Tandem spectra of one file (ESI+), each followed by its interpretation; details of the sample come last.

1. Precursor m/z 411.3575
strong (>30%): 84.081 [C5H10N+] 129.102 [C6H13N2O+] 130.087 [C6H12NO2+] 411.358 [precursor]
medium (5-30%): 147.113 [C6H15N2O2+]
weak (<5%): 85.084 95.085 69.070 357.279 393.348 83.086 121.101 131.090
What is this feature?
C24H47N2O3+; most likely C24H46N2O3 as [M+H]+. No structure assigned. Class: Carboxylic acids and derivatives. Observed at 5.0 min.

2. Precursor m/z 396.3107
strong (>30%): 85.028 [C4H5O2+] 396.310 [precursor]
medium (5-30%): 60.081 [C3H10N+] 86.032
weak (<5%): 69.070 [C5H9+] 144.102 [C7H14NO2+] 95.086 [C7H11+] 119.086 81.070 91.888 83.086 217.195 67.054 55.055
What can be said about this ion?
Composition C23H42NO4+; not identified further. Class: Fatty Acyls. Observed at 4.8 min.

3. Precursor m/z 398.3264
strong (>30%): 85.028 [C4H5O2+] 398.326 [precursor]
medium (5-30%): 60.081 [C3H10N+]
weak (<5%): 86.032 339.253 144.102
Best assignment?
Fragments are those of a acylcarnitine. Mass fits CAR 16:1, C23H43NO4, as [M+H]+. Observed at 5.0 min.

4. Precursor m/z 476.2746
strong (>30%): 433.232 [C19H39NaO7P+] 313.273 [C19H37O3+]
medium (5-30%): 415.222 [C19H37NaO6P+] 434.236 120.966 476.275 [precursor] 195.003 [C3H9NaO6P+] 314.277 176.992 [C3H7NaO5P+] 416.225 145.998 [C2H6NNaO3P+] 57.070 [C4H9+]
weak (<5%): 164.008 [C2H8NNaO4P+] 353.266 [C19H38NaO4+]
What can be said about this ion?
[M+Na]+ of LPE 16:0, C21H44NO7P; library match, given at the level the spectrum supports. Belongs to lysophosphatidylethanolamine. Observed at 5.2 min.

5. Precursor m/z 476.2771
strong (>30%): 335.258 [C21H35O3+] 62.060 [C2H8NO+] 336.261
medium (5-30%): 81.070 [C6H9+] 95.085 [C7H11+] 67.055 [C5H7+] 304.263 [C20H34NO+] 93.070 [C7H9+] 107.086 [C8H11+] 109.101 [C8H13+] 261.221 [C18H29O+] 79.054 [C6H7+] 119.086 [C9H11+] 135.117 [C10H15+]
Best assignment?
LPE 18:3, C23H42NO7P, [M+H]+; lysophosphatidylethanolamine by its class-specific fragments. Observed at 4.8 min.

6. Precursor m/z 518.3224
strong (>30%): 146.982 [C2H5NaO4P+] 184.074 104.107 [C5H14NO+] 86.096 [C5H12N+] 313.273 [C19H37O3+]
medium (5-30%): 459.248 [C21H41NaO7P+] 71.086 [C5H11+] 57.070 [C4H9+] 95.085 [C7H11+] 314.277 518.322 [precursor] 81.070 [C6H9+] 85.101 [C6H13+] 125.000
Identity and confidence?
Level 3: C24H50NO7P | [M+Na]+ | LPC 16:0 or isomer. Branching and the place of the chain on the backbone are not determined. Compound class: lysophosphatidylcholine. Observed at 5.2 min.

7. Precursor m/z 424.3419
strong (>30%): 85.028 [C4H5O2+]
medium (5-30%): 424.342 [precursor] 60.081 [C3H10N+] 69.070 [C5H9+] 83.086 [C6H11+]
weak (<5%): 86.032 55.055 95.086 90.977 144.102 81.070 97.101 220.935
What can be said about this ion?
Composition C25H46NO4+; not identified further. Observed at 5.2 min.

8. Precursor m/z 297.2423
strong (>30%): 71.086 [C5H11+] 95.086 [C7H11+] 81.070 [C6H9+] 99.080 [C6H11O+] 279.232 [C18H31O2+] 252.268 147.117 [C11H15+] 109.101 [C8H13+] 83.086 [C6H11+] 67.055 [C5H7+] 69.070 [C5H9+] 97.101 [C7H13+]
medium (5-30%): 57.070 [C4H9+] 123.117 [C9H15+]
Which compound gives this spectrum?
Composition C18H33O3+; not identified further. Observed at 4.8 min.

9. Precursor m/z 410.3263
strong (>30%): 357.279 [C24H37O2+]
medium (5-30%): 358.282 339.268 [C24H35O+] 84.081 215.179 [C16H23+] 135.117 [C10H15+] 81.070 [C6H9+] 129.102 175.148 [C13H19+] 121.101 [C9H13+] 321.258 [C24H33+] 243.211 221.153 [C14H21O2+] 195.138 [C12H19O2+]
Which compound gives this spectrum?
Composition C24H44NO4+; not identified further. Class: Steroids and steroid derivatives. Observed at 5.0 min.

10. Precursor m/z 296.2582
strong (>30%): 95.085 [C7H11+] 279.232 [C18H31O2+] 81.070 [C6H9+] 109.101 [C8H13+] 67.055 [C5H7+]
medium (5-30%): 123.117 [C9H15+] 296.258 [precursor] 137.060 [C8H9O2+] 280.235 71.086 [C5H11+] 99.080 [C6H11O+] 121.101 [C9H13+] 69.070 [C5H9+] 147.117 [C11H15+]
Which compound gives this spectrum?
Composition C18H34NO2+; not identified further. Observed at 5.3 min.

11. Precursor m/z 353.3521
strong (>30%): 336.326 [C22H42NO+] 353.352 [precursor] 72.081 [C4H10N+] 81.070 [C6H9+] 90.977
medium (5-30%): 109.101 [C8H13+] 95.085 [C7H11+] 121.101 [C9H13+] 337.329 263.236 69.070 [C5H9+] 93.070 [C7H9+] 243.211 83.085 [C6H11+]
What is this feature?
Level 3: related to the [M+H]+ ion of palmitoylputrescine, CCCCCCCCCCCCCCCC(=O)NCCCCN, with +C2H2 (+26.0157 Da). 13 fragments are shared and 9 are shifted. Formula C22H44N2O, [M+H]+. The formula is firmer than the structure. Observed at 5.2 min.

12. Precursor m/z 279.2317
strong (>30%): 71.086 [C5H11+] 279.232 [precursor] 147.117 [C11H15+] 99.080 [C6H11O+] 81.070 [C6H9+] 95.085 [C7H11+] 165.127 [C11H17O+] 109.101 [C8H13+]
medium (5-30%): 67.055 [C5H7+] 261.221 [C18H29O+] 243.211 [C18H27+] 121.101 [C9H13+] 80.948 93.070 [C7H9+]
What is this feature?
Composition C18H31O2+; not identified further. Observed at 4.9 min.

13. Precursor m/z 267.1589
strong (>30%): 137.060 [C8H9O2+] 119.049 [C8H7O+] 249.148 [C15H21O3+]
medium (5-30%): 267.159 [precursor] 95.085 [C7H11+] 83.086 [C6H11+] 107.086 [C8H11+] 109.101 [C8H13+] 90.977 81.070 [C6H9+] 226.253 203.143 [C14H19O+] 97.101 [C7H13+] 138.063
Annotation?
Composition C15H23O4+; not identified further. Observed at 4.8 min.

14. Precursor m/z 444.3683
strong (>30%): 85.028 [C4H5O2+] 444.368 [precursor]
medium (5-30%): 60.081 [C3H10N+]
weak (<5%): 86.032 367.284 144.102 95.086 121.101
Annotation?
Level 3: CAR 18:0;O | C25H49NO5 | [M+H]+. The places of the oxygens and of any double bond are not determined. Observed at 4.7 min.

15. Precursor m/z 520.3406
strong (>30%): 184.074 [C5H15NO4P+] 104.107 [C5H14NO+]
medium (5-30%): 86.096 [C5H12N+] 125.000 [C2H6O4P+] 60.081 [C3H10N+] 105.110
weak (<5%): 520.341 [precursor] 146.982 185.077 502.328 87.100
Best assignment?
Composition C26H51NO7P+; not identified further. Observed at 5.2 min.

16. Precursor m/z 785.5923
strong (>30%): 357.279 [C24H37O2+]
medium (5-30%): 358.282 339.268 [C24H35O+] 135.117 [C10H15+] 195.138 [C12H19O2+] 215.179 [C16H23+] 81.070 [C6H9+] 221.154 [C14H21O2+] 175.148 [C13H19+] 149.133 [C11H17+] 321.258 [C24H33+] 161.132 [C12H17+] 243.211 [C18H27+]
weak (<5%): 121.101 [C9H13+]
Best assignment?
Composition C48H81O8+; not identified further. Class: Steroids and steroid derivatives. Observed at 5.0 min.
Structure candidates for C24H40O4 [2M+H]+, most likely first: Deoxycholic acid, CC(CCC(=O)O)C1CCC2C3CCC4CC(O)CCC4(C)C3CC(O)C12C: 30%; ChenoDeoxyCholic acid, CC(CCC(=O)O)C1CCC2C3C(O)CC4CC(O)CCC4(C)C3CCC12C: 13%; Hyodeoxycholic acid, CC(CCC(=O)O)C1CCC2C3CC(O)C4CC(O)CCC4(C)C3CCC12C: 5%; CC(CCC(=O)O)C1CCC2C3CCC4CC(O)CCC4(C)C3C(O)CC12C: 4%; 1beta,3alpha-Dihydroxy-5beta-cholan-24-oic Acid, CC(CCC(=O)O)C1CCC2C3CCC4CC(O)CC(O)C4(C)C3CCC12C: 3%; none of these: 45%

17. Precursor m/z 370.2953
strong (>30%): 85.028 [C4H5O2+] 370.295 [precursor]
medium (5-30%): 60.081 [C3H10N+] 311.221 [C18H31O4+]
weak (<5%): 86.032 144.102 95.085 191.180 209.190 268.263 121.101 84.081 135.117
Annotation?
Fragments are those of a acylcarnitine. Mass fits CAR 14:1, C21H39NO4, as [M+H]+. The chain is known only by its carbons and double bonds. Observed at 4.7 min.

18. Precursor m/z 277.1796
strong (>30%): 137.060 [C8H9O2+]
medium (5-30%): 81.070 [C6H9+] 111.044 [C6H7O2+] 277.179 [precursor] 95.086 [C7H11+] 231.174 [C16H23O+] 138.063 67.054 [C5H7+] 109.101 [C8H13+] 203.179 [C15H23+] 161.096 [C11H13O+] 93.070 [C7H9+] 149.023 [C8H5O3+] 135.117 [C10H15+]
What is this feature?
Composition C17H25O3+; not identified further. Observed at 5.3 min.

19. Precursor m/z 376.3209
strong (>30%): 376.321 [precursor] 149.060 [C9H9O2+] 151.075 [C9H11O2+] 163.075 [C10H11O2+]
medium (5-30%): 177.091 [C11H13O2+] 159.080 [C11H11O+] 150.063 359.294 [C24H39O2+] 145.065 [C10H9O+] 131.049 [C9H7O+] 152.079 137.060 [C8H9O2+]
weak (<5%): 123.044 [C7H7O2+] 164.079
Annotation?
Composition C24H42NO2+; not identified further. Class: Carboxylic acids and derivatives. Observed at 5.1 min.

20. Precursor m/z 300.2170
strong (>30%): 195.138 [C12H19O2+] 283.190 [C16H27O4+]
medium (5-30%): 284.194 95.085 [C7H11+] 196.142 89.060 109.101 [C8H13+] 135.081 [C9H11O+] 81.070 [C6H9+] 151.148 [C11H19+] 57.070 [C4H9+] 193.159 [C13H21O+] 139.076 [C8H11O2+] 69.070 [C5H9+]
What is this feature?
Composition C16H30NO4+; not identified further. Observed at 5.2 min.

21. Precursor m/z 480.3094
strong (>30%): 339.289 [C21H39O3+]
medium (5-30%): 340.293 83.086 [C6H11+] 95.085 [C7H11+] 97.101 [C7H13+] 69.070 [C5H9+] 81.070 [C6H9+]
weak (<5%): 121.101 [C9H13+] 57.070 [C4H9+] 55.055 [C4H7+] 57.034 [C3H5O+] 123.117 [C9H15+] 135.117 [C10H15+] 67.055
What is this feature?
[M+H]+ of LPE 18:1, C23H46NO7P (rule-based lipid annotation). Observed at 5.3 min.

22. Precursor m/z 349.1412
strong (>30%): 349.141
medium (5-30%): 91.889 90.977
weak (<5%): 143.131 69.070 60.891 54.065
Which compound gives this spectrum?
No confident match or formula. Observed at 5.0 min.

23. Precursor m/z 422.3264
strong (>30%): 85.028 [C4H5O2+] 422.326 [precursor]
medium (5-30%): 95.085 [C7H11+] 67.055 [C5H7+] 60.081 [C3H10N+] 81.070 [C6H9+] 109.101 [C8H13+] 144.102 [C7H14NO2+] 69.070 [C5H9+] 84.081 [C5H10N+] 91.888 123.117 [C9H15+] 192.042 233.012
Which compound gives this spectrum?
Composition C25H44NO4+; not identified further. Class: Fatty Acyls. Observed at 5.0 min.

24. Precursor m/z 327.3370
strong (>30%): 310.310 [C20H40NO+] 327.337 [precursor] 72.081 [C4H10N+]
medium (5-30%): 311.313 98.984 95.085 [C7H11+] 81.070 [C6H9+] 69.070 [C5H9+] 83.086 [C6H11+] 121.101 [C9H13+] 123.081 109.101 [C8H13+] 91.889 57.070 [C4H9+]
Which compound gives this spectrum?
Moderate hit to palmitoylputrescine, CCCCCCCCCCCCCCCC(=O)NCCCCN; C20H42N2O as [M+H]+. The formula is firmer than the structure. Branching and double-bond position are not determined by this spectrum. Belongs to Lipids and lipid-like molecules / Fatty Acyls. Observed at 5.0 min.

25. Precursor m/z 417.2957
strong (>30%): 145.061 [C5H9N2O3+] 106.050 [C3H8NO3+]
medium (5-30%): 312.253 [C18H34NO3+] 237.221 [C16H29O+] 399.285 [C21H39N2O5+] 116.034 [C4H6NO3+] 266.248 [C17H32NO+] 60.045 [C2H6NO+] 163.071 [C5H11N2O4+] 284.258 [C17H34NO2+] 381.275 [C21H37N2O4+] 400.289 146.064 91.889
Annotation?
C21H41N2O6+; most likely C21H40N2O6 as [M+H]+. No structure assigned. Observed at 5.2 min.
Structure candidates for C21H40N2O6 [M+H]+, most likely first: CCCCCCCCCCCCCC(O)CC(=O)NCC(=O)NC(CO)C(=O)O (in silico): 15%; CC(C)CCCCCCCCCCC(O)CC(=O)NCC(=O)NC(CO)C(=O)O (in silico): 6%; none of these: 79%

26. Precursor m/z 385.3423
strong (>30%): 84.081 [C5H10N+] 129.102 [C6H13N2O+] 119.049 130.087 [C6H12NO2+]
medium (5-30%): 385.343 [precursor] 147.113 [C6H15N2O2+] 105.070 85.028 85.084
weak (<5%): 57.070 [C4H9+] 95.085 [C7H11+] 95.049 113.060 71.086 [C5H11+]
Annotation?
C22H44N2O3, [M+H]+: Lys-C16:0 or an isomer (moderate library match). CCCCCCCCCCCCCCCC(=O)NC(CCCCN)C(=O)O The isomer CCCCCCCCCCCCCCCC(=O)NCCCCC(N)C(=O)O fits about as well. Class: Carboxylic acids and derivatives. Observed at 4.9 min.

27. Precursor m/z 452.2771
strong (>30%): 311.258 [C19H35O3+] 104.107 [C5H14NO+] 62.060 [C2H8NO+]
medium (5-30%): 312.262 86.096 [C5H12N+] 184.074 [C5H15NO4P+] 83.086 [C6H11+] 125.000 [C2H6O4P+] 155.010 [C3H8O5P+] 280.263 [C18H34NO+] 69.070 [C5H9+] 81.070 [C6H9+] 97.101 [C7H13+] 95.086 [C7H11+]
Identity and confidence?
Composition C21H43NO7P+; not identified further. Observed at 4.9 min.

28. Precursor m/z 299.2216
strong (>30%): 95.085 [C7H11+] 109.101 [C8H13+] 83.086 [C6H11+] 81.070 [C6H9+]
medium (5-30%): 165.164 [C12H21+] 97.101 [C7H13+] 67.055 [C5H7+] 69.070 [C5H9+] 183.175 [C12H23O+] 123.117 [C9H15+] 57.070 [C4H9+] 110.105 71.086 [C5H11+] 89.060
What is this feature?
Composition C17H31O4+; not identified further. Observed at 5.0 min.

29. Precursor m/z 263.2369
strong (>30%): 263.237 [precursor] 245.226 [C18H29+] 81.070 [C6H9+] 95.085 [C7H11+] 109.101 [C8H13+] 67.055 [C5H7+] 128.954
medium (5-30%): 121.101 [C9H13+] 123.117 [C9H15+] 147.117 [C11H15+] 93.070 [C7H9+] 133.101 [C10H13+] 107.086 [C8H11+] 135.117 [C10H15+]
Annotation?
Composition C18H31O+; not identified further. Class: Fatty Acyls. Observed at 4.6 min.

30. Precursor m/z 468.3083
strong (>30%): 104.107 [C5H14NO+] 184.074 [C5H15NO4P+]
medium (5-30%): 86.096 [C5H12N+] 285.242 [C17H33O3+] 468.308 [precursor] 60.081 [C3H10N+] 88.039 [C3H6NO2+] 125.000 [C2H6O4P+] 185.077 106.050 [C3H8NO3+] 105.110
weak (<5%): 155.010 [C3H8O5P+] 128.954 450.298
What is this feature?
Lipid: LPC 14:0 (C22H46NO7P, [M+H]+). Observed at 4.8 min.

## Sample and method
Sample origin: Homo sapiens
Acquired on: Q Exactive
Study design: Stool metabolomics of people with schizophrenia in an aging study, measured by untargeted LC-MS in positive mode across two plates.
Material: stool
Clinical group: schizophrenia
Method: positive mode, Q Exactive
Project: Schizophrenia and aging study
